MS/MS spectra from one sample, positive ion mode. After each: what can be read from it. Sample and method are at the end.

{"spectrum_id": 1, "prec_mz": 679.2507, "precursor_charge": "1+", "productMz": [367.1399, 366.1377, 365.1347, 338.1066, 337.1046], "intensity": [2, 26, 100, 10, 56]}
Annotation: Level 4: C21H48N2O20P+. Retention time: 0.1 min.

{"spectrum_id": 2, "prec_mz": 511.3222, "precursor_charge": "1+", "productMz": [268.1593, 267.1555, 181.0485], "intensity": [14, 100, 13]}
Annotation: The ion is C26H48NaO8+. Retention time: 3.6 min.
Peak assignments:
m/z 267.1555 C13H24NaO4+
m/z 181.0485 C9H9O4+

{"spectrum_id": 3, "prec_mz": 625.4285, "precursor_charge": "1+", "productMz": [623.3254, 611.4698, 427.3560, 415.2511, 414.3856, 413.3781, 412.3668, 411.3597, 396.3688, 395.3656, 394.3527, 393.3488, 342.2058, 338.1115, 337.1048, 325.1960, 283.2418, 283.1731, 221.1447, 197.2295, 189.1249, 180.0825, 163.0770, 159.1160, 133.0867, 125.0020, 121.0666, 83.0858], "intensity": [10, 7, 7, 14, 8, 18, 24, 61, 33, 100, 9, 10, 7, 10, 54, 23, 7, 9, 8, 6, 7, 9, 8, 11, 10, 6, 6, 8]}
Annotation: The ion is C35H61O9+. Likely class: Steroids and steroid derivatives. Retention time: 8.2 min.
Peak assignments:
m/z 427.3560 C29H47O2+
m/z 413.3781 C29H49O+
m/z 412.3668 C29H48O+•
m/z 411.3597 C29H47O+
m/z 395.3656 C29H47+
m/z 283.2418 C21H31+
m/z 283.1731 C12H27O7+
m/z 159.1160 C12H15+
m/z 83.0858 C6H11+

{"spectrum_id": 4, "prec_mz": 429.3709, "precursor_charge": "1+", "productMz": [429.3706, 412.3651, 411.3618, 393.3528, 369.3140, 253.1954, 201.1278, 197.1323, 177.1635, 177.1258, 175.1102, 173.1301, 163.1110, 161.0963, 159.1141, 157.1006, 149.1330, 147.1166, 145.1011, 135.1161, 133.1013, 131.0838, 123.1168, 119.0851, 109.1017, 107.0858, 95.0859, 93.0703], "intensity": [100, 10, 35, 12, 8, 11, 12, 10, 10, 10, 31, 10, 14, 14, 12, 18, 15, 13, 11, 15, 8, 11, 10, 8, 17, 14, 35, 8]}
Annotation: The ion is C29H49O2+. Retention time: 10.1 min.
Peak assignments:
m/z 429.3706 precursor
m/z 411.3618 C29H47O+ loss of H2O
m/z 369.3140 C26H41O+ loss of C3H8O
m/z 201.1278 C14H17O+
m/z 197.1323 C15H17+
m/z 177.1635 C13H21+
m/z 163.1110 C11H15O+
m/z 161.0963 C11H13O+
m/z 157.1006 C12H13+
m/z 149.1330 C11H17+
m/z 147.1166 C11H15+
m/z 145.1011 C11H13+
m/z 135.1161 C10H15+
m/z 133.1013 C10H13+
m/z 123.1168 C9H15+
m/z 119.0851 C9H11+
m/z 109.1017 C8H13+
m/z 107.0858 C8H11+
m/z 95.0859 C7H11+
m/z 93.0703 C7H9+

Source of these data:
Species: Homo sapiens
Mass spectrometer: maXis
Study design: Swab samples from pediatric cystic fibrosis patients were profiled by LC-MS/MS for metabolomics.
Clinical group: pediatric cystic fibrosis
Method: maXis LC-MS/MS
Data set: Pediatric CF samples
Keywords: Cystic fibrosis, pediatric
Repository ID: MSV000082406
